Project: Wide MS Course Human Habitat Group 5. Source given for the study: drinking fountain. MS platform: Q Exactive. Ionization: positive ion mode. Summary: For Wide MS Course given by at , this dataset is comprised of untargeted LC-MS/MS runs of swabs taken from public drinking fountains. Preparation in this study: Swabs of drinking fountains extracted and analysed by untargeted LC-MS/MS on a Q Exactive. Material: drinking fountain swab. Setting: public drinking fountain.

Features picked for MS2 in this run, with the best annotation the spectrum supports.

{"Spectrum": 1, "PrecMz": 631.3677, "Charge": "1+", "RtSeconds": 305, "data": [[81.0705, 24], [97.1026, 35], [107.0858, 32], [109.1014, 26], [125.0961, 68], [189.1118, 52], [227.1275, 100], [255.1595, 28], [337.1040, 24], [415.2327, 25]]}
The ion is C32H55O12+. Another ion of the same compound would help confirm this. Confidence 0.95.
Annotated peaks: 415.2327 = C21H35O8+; 255.1595 = C14H23O4+; 227.1275 = C12H19O4+; 189.1118 = C9H17O4+; 109.1014 = C8H13+; 107.0858 = C8H11+; 81.0705 = C6H9+

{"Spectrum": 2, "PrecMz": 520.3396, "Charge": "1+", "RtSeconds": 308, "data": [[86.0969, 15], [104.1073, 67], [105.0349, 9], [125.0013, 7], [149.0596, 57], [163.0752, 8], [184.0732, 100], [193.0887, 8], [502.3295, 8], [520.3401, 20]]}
Lipid: LPC 18:2 (C26H50NO7P, [M+H]+).
Annotated peaks: 520.3401 = precursor; 502.3295 = C26H49NO6P+ (H2O lost); 184.0732 = C5H15NO4P+; 163.0752 = C10H11O2+; 149.0596 = C9H9O2+; 104.1073 = C5H14NO+; 86.0969 = C5H12N+

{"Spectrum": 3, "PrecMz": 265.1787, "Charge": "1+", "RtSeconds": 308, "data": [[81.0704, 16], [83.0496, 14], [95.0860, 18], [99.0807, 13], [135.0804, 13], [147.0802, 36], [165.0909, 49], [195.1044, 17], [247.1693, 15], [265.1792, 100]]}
The ion is C16H25O3+. Confidence 1.00.
Annotated peaks: 265.1792 = precursor; 247.1693 = C16H23O2+ (H2O lost); 165.0909 = C10H13O2+; 147.0802 = C10H11O+; 135.0804 = C9H11O+; 99.0807 = C6H11O+; 95.0860 = C7H11+; 83.0496 = C5H7O+; 81.0704 = C6H9+

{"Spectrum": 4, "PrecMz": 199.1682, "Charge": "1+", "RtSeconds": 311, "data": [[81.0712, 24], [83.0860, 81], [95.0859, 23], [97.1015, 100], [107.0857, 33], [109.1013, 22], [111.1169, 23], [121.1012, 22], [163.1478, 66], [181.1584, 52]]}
The ion is C12H23O2+. Confidence 0.92.
Annotated peaks: 181.1584 = C12H21O+ (H2O lost); 163.1478 = C12H19+ (2 H2O lost); 121.1012 = C9H13+ (C3H10O2 lost); 111.1169 = C8H15+ (C4H8O2 lost); 109.1013 = C8H13+ (C4H10O2 lost); 107.0857 = C8H11+ (C4H12O2 lost); 97.1015 = C7H13+; 95.0859 = C7H11+; 83.0860 = C6H11+

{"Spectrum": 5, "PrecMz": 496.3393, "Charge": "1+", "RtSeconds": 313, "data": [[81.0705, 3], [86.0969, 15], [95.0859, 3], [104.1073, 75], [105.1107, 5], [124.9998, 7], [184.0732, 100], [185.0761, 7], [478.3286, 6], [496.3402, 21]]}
Lipid: LPC 16:0 (C24H50NO7P, [M+H]+). The spectrum gives chain length, not branching or attachment site.
Annotated peaks: 496.3402 = precursor; 478.3286 = C24H49NO6P+ (H2O lost); 184.0732 = C5H15NO4P+; 124.9998 = C2H6O4P+; 104.1073 = C5H14NO+; 86.0969 = C5H12N+

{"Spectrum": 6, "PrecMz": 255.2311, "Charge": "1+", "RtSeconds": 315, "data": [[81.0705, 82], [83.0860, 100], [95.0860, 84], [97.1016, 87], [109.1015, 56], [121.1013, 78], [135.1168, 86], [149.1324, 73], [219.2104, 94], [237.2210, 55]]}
The ion is C16H31O2+. Likely class: Fatty Acyls. Confidence 1.00.
Annotated peaks: 237.2210 = C16H29O+ (H2O lost); 219.2104 = C16H27+ (2 H2O lost); 135.1168 = C10H15+; 121.1013 = C9H13+; 109.1015 = C8H13+; 97.1016 = C7H13+; 95.0860 = C7H11+; 83.0860 = C6H11+; 81.0705 = C6H9+

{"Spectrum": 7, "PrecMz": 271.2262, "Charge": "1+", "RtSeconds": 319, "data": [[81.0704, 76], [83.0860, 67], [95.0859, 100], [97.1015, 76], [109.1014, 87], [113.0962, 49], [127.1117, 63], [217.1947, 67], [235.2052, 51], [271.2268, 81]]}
Level 3: related to the [M+H]+ ion of 12-Hydroxy lauric acid, O=C(O)CCCCCCCCCCCO, with +C4H6 (+54.0470 Da). (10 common, 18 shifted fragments) That gives C16H30O3 ([M+H]+). The formula is firmer than the structure.
Annotated peaks: 271.2268 = precursor; 235.2052 = C16H27O+ (2 H2O lost); 217.1947 = C16H25+ (3 H2O lost); 127.1117 = C8H15O+; 113.0962 = C7H13O+; 109.1014 = C8H13+; 97.1015 = C7H13+; 95.0859 = C7H11+; 83.0860 = C6H11+; 81.0704 = C6H9+

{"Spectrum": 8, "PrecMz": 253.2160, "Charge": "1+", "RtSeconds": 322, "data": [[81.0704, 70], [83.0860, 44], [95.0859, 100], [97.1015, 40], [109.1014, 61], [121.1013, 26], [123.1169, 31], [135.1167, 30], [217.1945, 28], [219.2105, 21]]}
The ion is C16H29O2+. Likely class: Fatty Acyls. Confidence 1.00.
Annotated peaks: 217.1945 = C16H25+ (2 H2O lost); 135.1167 = C10H15+; 123.1169 = C9H15+; 121.1013 = C9H13+; 109.1014 = C8H13+; 97.1015 = C7H13+; 95.0859 = C7H11+; 83.0860 = C6H11+; 81.0704 = C6H9+

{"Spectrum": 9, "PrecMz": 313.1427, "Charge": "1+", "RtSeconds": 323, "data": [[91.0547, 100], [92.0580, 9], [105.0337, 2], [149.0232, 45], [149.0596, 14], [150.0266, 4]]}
The ion is C19H21O4+. Likely class: Benzene and substituted derivatives. Confidence 1.00.
Annotated peaks: 149.0596 = C9H9O2+; 149.0232 = C8H5O3+; 91.0547 = C7H7+

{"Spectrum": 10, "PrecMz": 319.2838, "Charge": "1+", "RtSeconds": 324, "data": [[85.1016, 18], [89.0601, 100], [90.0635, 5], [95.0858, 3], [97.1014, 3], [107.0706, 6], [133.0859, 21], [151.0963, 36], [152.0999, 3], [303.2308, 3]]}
Level 3: C18H38O4 | [M+H]+ | Triethylene Glycol Monododecyl Ether or isomer | CCCCCCCCCCCCOCCOCCOCCO Chain isomers are possible.
Annotated peaks: 151.0963 = C6H15O4+; 107.0706 = C4H11O3+; 97.1014 = C7H13+; 85.1016 = C6H13+

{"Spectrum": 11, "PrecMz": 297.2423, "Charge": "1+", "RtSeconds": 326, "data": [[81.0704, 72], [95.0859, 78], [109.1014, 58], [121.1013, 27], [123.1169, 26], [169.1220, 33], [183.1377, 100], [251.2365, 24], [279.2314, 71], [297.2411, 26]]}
The ion is C18H33O3+. Confidence 1.00.
Annotated peaks: 297.2411 = precursor; 279.2314 = C18H31O2+ (H2O lost); 251.2365 = C17H31O+ (CH2O2 lost); 183.1377 = C11H19O2+; 169.1220 = C10H17O2+; 123.1169 = C9H15+; 121.1013 = C9H13+; 109.1014 = C8H13+; 95.0859 = C7H11+; 81.0704 = C6H9+

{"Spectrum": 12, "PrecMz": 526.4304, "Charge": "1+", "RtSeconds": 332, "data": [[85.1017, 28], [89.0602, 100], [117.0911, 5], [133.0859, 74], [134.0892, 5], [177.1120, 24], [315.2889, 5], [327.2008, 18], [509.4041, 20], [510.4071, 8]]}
Ion C27H60NO8+, likely [M+NH4]+ of C27H56O8; structure open. Confidence 0.95.
Candidates for C27H56O8 [M+NH4]+, with the chance of each: CCCCCCCCCCCCCOCCOCCOCCOCCOCCOCCOCCO (0.19); CCCCCCCCCCCC(C)OCCOCCOCCOCCOCCOCCOCCO (in silico) (0.10); other (0.71)
Annotated peaks: 509.4041 = C27H57O8+ (NH3 lost); 327.2008 = C14H31O8+; 117.0911 = C6H13O2+; 85.1017 = C6H13+

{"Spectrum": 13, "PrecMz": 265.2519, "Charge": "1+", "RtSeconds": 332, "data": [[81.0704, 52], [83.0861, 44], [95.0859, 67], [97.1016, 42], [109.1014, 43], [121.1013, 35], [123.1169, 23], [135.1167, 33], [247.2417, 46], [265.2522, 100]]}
The ion is C18H33O+. Confidence 1.00.
Annotated peaks: 265.2522 = precursor; 247.2417 = C18H31+ (H2O lost); 135.1167 = C10H15+; 123.1169 = C9H15+; 121.1013 = C9H13+; 109.1014 = C8H13+; 97.1016 = C7H13+; 95.0859 = C7H11+; 83.0861 = C6H11+; 81.0704 = C6H9+

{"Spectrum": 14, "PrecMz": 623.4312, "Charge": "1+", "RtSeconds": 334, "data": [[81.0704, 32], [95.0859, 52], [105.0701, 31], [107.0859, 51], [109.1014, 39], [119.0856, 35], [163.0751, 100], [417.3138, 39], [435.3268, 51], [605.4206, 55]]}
The ion is C39H59O6+. Confidence 0.96.
Annotated peaks: 605.4206 = C39H57O5+ (H2O lost); 435.3268 = C30H43O2+; 417.3138 = C30H41O+; 163.0751 = C10H11O2+; 119.0856 = C9H11+; 109.1014 = C8H13+; 107.0859 = C8H11+; 105.0701 = C8H9+; 95.0859 = C7H11+; 81.0704 = C6H9+

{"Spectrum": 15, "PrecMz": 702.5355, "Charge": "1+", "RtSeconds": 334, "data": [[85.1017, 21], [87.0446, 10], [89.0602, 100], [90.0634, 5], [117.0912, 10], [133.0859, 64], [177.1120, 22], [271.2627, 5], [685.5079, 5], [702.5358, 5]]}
Ion C35H76NO12+, likely [M+NH4]+ of C35H72O12; structure open. Likely class: Organooxygen compounds. Confidence 0.92.
Candidates for C35H72O12 [M+NH4]+, with the chance of each: CCCCCCCCCCCCCOCCOCCOCCOCCOCCOCCOCCOCCOCCOCCOCCO (0.30); CC(C)CCCCCCCCCCOCCOCCOCCOCCOCCOCCOCCOCCOCCOCCOCCO (0.08); other (0.62)
Annotated peaks: 702.5358 = precursor; 685.5079 = C35H73O12+ (NH3 lost); 271.2627 = C17H35O2+; 177.1120 = C8H17O4+; 133.0859 = C6H13O3+; 117.0912 = C6H13O2+; 89.0602 = C4H9O2+; 87.0446 = C4H7O2+; 85.1017 = C6H13+

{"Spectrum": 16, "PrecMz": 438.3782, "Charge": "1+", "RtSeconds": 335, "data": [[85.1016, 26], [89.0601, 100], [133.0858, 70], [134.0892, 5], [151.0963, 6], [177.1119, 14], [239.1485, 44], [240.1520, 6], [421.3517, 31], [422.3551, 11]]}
Ion C23H52NO6+, likely [M+NH4]+ of C23H48O6; structure open. Confidence 0.99.
Candidates for C23H48O6 [M+NH4]+, with the chance of each: 2-[2-[2-[2-(2-tridecoxyethoxy)ethoxy]ethoxy]ethoxy]ethanol, CCCCCCCCCCCCCOCCOCCOCCOCCOCCO (0.30); other (0.70)
Annotated peaks: 421.3517 = C23H49O6+ (NH3 lost); 239.1485 = C10H23O6+; 151.0963 = C6H15O4+; 85.1016 = C6H13+

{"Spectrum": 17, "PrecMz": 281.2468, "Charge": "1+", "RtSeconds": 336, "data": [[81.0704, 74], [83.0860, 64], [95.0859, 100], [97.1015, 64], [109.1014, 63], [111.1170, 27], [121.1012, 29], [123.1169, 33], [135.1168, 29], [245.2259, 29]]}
The ion is C18H33O2+. Confidence 1.00.
Annotated peaks: 245.2259 = C18H29+ (2 H2O lost); 135.1168 = C10H15+; 123.1169 = C9H15+; 121.1012 = C9H13+; 111.1170 = C8H15+; 109.1014 = C8H13+; 97.1015 = C7H13+; 95.0859 = C7H11+; 83.0860 = C6H11+; 81.0704 = C6H9+

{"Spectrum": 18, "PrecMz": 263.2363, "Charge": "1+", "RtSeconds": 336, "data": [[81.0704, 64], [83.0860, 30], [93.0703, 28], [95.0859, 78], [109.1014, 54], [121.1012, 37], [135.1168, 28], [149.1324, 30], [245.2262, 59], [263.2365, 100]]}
The ion is C18H31O+. Likely class: Fatty Acyls. Confidence 1.00.
Annotated peaks: 263.2365 = precursor; 245.2262 = C18H29+ (H2O lost); 149.1324 = C11H17+; 135.1168 = C10H15+; 121.1012 = C9H13+; 109.1014 = C8H13+; 95.0859 = C7H11+; 93.0703 = C7H9+; 83.0860 = C6H11+; 81.0704 = C6H9+

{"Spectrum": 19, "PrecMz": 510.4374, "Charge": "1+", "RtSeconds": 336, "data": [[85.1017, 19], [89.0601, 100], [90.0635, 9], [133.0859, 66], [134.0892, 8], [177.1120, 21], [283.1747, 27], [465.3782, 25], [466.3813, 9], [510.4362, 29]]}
Ion C27H60NO7+, likely [M+NH4]+ of C27H56O7; structure open. Likely class: Organooxygen compounds. Confidence 0.96.
Candidates for C27H56O7 [M+NH4]+, with the chance of each: CCCCCCCCCCCCCCCOCCOCCOCCOCCOCCOCCO (0.50); other (0.50)
Annotated peaks: 510.4362 = precursor; 465.3782 = C25H53O7+ (C2H7N lost); 283.1747 = C12H27O7+; 85.1017 = C6H13+

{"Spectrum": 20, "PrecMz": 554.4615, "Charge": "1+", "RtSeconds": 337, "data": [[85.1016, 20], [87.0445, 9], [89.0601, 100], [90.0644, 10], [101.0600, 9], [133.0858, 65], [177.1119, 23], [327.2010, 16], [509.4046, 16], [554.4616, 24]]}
Ion C29H64NO8+, likely [M+NH4]+ of C29H60O8; structure open. Likely class: Organooxygen compounds. Confidence 0.96.
Candidates for C29H60O8 [M+NH4]+, with the chance of each: CCCCCCCCCCCCCCCOCCOCCOCCOCCOCCOCCOCCO (0.48); other (0.52)
Annotated peaks: 554.4616 = precursor; 509.4046 = C27H57O8+ (C2H7N lost); 327.2010 = C14H31O8+; 101.0600 = C5H9O2+; 87.0445 = C4H7O2+; 85.1016 = C6H13+

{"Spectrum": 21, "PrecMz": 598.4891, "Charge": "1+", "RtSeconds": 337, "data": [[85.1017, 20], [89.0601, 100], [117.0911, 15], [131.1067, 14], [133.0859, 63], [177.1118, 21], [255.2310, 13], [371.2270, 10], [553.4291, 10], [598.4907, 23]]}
Ion C31H68NO9+, likely [M+NH4]+ of C31H64O9; structure open. Likely class: Organooxygen compounds. Confidence 0.94.
Candidates for C31H64O9 [M+NH4]+, with the chance of each: CCCCCCCCCCCCCCCOCCOCCOCCOCCOCCOCCOCCOCCO (0.54); other (0.46)
Annotated peaks: 598.4907 = precursor; 553.4291 = C29H61O9+ (C2H7N lost); 371.2270 = C16H35O9+; 255.2310 = C16H31O2+; 131.1067 = C7H15O2+; 117.0911 = C6H13O2+; 85.1017 = C6H13+

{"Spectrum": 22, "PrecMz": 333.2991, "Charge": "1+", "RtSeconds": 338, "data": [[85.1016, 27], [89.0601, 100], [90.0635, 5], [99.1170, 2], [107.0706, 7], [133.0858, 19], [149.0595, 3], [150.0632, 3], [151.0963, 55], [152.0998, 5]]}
The ion is C19H41O4+. Likely class: Organooxygen compounds. Confidence 1.00.
Annotated peaks: 151.0963 = C6H15O4+; 107.0706 = C4H11O3+; 85.1016 = C6H13+

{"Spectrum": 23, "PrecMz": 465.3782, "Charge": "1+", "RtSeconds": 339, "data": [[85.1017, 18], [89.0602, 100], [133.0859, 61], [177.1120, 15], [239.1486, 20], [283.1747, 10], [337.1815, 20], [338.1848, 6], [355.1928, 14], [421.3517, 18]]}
Ion C25H53O7+, likely [M+H]+ of C25H52O7; structure open. Likely class: Organooxygen compounds. Confidence 0.96.
Candidates for C25H52O7 [M+H]+, with the chance of each: CCCCCCCCCCCCCOCCOCCOCCOCCOCCOCCO (0.30); CC(C)CCCCCCCCCCOCCOCCOCCOCCOCCOCCO (0.05); other (0.65)
Annotated peaks: 421.3517 = C23H49O6+ (C2H4O lost); 283.1747 = C12H27O7+; 239.1486 = C10H23O6+; 85.1017 = C6H13+

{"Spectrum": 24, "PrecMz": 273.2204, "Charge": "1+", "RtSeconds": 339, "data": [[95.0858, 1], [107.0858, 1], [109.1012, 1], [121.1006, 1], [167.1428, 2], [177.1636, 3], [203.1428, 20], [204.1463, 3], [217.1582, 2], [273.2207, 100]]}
Ion C19H29O+, likely [M+H]+ of C19H28O; structure open. Confidence 0.92.
Annotated peaks: 273.2207 = precursor; 217.1582 = C15H21O+ (C4H8 lost); 203.1428 = C14H19O+ (C5H10 lost); 177.1636 = C13H21+ (C6H8O lost); 167.1428 = C11H19O+; 121.1006 = C9H13+; 109.1012 = C8H13+; 107.0858 = C8H11+; 95.0858 = C7H11+

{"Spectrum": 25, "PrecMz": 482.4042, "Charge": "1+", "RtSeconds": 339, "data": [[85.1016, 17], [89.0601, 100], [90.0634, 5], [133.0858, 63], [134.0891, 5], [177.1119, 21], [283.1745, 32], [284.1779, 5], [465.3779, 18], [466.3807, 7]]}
Ion C25H56NO7+, likely [M+NH4]+ of C25H52O7; structure open. Likely class: Organooxygen compounds. Confidence 1.00.
Candidates for C25H52O7 [M+NH4]+, with the chance of each: CCCCCCCCCCCCCOCCOCCOCCOCCOCCOCCO (0.30); CC(C)CCCCCCCCCCOCCOCCOCCOCCOCCOCCO (0.12); other (0.58)
Annotated peaks: 465.3779 = C25H53O7+ (NH3 lost); 283.1745 = C12H27O7+; 85.1016 = C6H13+

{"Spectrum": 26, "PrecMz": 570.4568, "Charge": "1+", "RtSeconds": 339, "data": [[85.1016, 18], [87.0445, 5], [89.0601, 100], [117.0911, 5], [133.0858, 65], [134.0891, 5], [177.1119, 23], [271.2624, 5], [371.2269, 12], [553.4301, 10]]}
Level 3: related to the [M+NH4]+ ion of Polidocanol, CCCCCCCCCCCCOCCOCCOCCOCCOCCOCCOCCOCCOCCO, with -CH2O (-30.0106 Da). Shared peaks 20, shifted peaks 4. So [M+NH4]+ of C29H60O9. Treat the relationship as a lead only.
Annotated peaks: 553.4301 = C29H61O9+ (NH3 lost); 371.2269 = C16H35O9+; 271.2624 = C17H35O2+; 177.1119 = C8H17O4+; 133.0858 = C6H13O3+; 117.0911 = C6H13O2+; 89.0601 = C4H9O2+; 87.0445 = C4H7O2+; 85.1016 = C6H13+

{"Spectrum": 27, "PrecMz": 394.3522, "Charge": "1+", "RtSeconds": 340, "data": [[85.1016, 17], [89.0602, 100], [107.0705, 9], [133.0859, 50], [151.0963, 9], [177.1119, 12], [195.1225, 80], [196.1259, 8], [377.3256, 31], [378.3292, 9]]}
Ion C21H48NO5+, likely [M+NH4]+ of C21H44O5; structure open. Likely class: Organooxygen compounds. Confidence 0.97.
Candidates for C21H44O5 [M+NH4]+, with the chance of each: 2-[2-[2-(2-tridecoxyethoxy)ethoxy]ethoxy]ethanol, CCCCCCCCCCCCCOCCOCCOCCOCCO (0.30); 2-[2-[2-[2-(11-methyldodecoxy)ethoxy]ethoxy]ethoxy]ethanol, CC(C)CCCCCCCCCCOCCOCCOCCOCCO (0.05); other (0.65)
Annotated peaks: 377.3256 = C21H45O5+ (NH3 lost); 195.1225 = C8H19O5+; 151.0963 = C6H15O4+; 107.0705 = C4H11O3+; 85.1016 = C6H13+

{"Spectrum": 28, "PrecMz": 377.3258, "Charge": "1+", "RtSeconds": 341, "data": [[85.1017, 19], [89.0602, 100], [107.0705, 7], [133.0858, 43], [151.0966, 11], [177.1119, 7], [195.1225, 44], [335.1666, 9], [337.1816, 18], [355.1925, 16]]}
Ion C21H45O5+, likely [M+H]+ of C21H44O5; structure open. Likely class: Organooxygen compounds. Confidence 0.95.
Candidates for C21H44O5 [M+H]+, with the chance of each: 2-[2-[2-(2-tridecoxyethoxy)ethoxy]ethoxy]ethanol, CCCCCCCCCCCCCOCCOCCOCCOCCO (0.43); 2-[2-[2-[2-(11-methyldodecoxy)ethoxy]ethoxy]ethoxy]ethanol, CC(C)CCCCCCCCCCOCCOCCOCCOCCO (0.05); other (0.52)
Annotated peaks: 195.1225 = C8H19O5+; 151.0966 = C6H15O4+; 107.0705 = C4H11O3+; 85.1017 = C6H13+

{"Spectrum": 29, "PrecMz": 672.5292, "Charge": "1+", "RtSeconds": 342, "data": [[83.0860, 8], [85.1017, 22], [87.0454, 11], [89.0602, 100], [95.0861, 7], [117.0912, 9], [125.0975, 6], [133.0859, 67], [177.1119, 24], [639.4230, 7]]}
Ion C34H74NO11+, likely [M+NH4]+ of C34H70O11; structure open. Likely class: Organooxygen compounds. Confidence 0.99.
Candidates for C34H70O11 [M+NH4]+, with the chance of each: CCCCCCCCCCCCCCOCCOCCOCCOCCOCCOCCOCCOCCOCCOCCO (0.50); other (0.50)
Annotated peaks: 177.1119 = C8H17O4+; 133.0859 = C6H13O3+; 117.0912 = C6H13O2+; 95.0861 = C7H11+; 89.0602 = C4H9O2+; 85.1017 = C6H13+; 83.0860 = C6H11+

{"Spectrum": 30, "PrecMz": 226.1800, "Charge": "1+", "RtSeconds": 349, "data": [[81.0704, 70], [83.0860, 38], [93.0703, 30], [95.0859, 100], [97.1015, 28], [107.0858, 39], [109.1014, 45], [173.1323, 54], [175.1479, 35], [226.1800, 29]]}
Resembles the [M+H-H2O]+ spectrum of Brassylic acid (O=C(O)CCCCCCCCCCCC(=O)O, m/z 227.1642); the precursor differs by +HN -O. 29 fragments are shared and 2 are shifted. Ion formula C13H24NO2+. Reads as O replaced by NH (such as acid to amide). The scaffold is a hypothesis.
Annotated peaks: 226.1800 = precursor; 173.1323 = C13H17+ (2 H2O + NH3 lost); 109.1014 = C8H13+; 107.0858 = C8H11+; 97.1015 = C7H13+; 95.0859 = C7H11+; 93.0703 = C7H9+; 83.0860 = C6H11+; 81.0704 = C6H9+
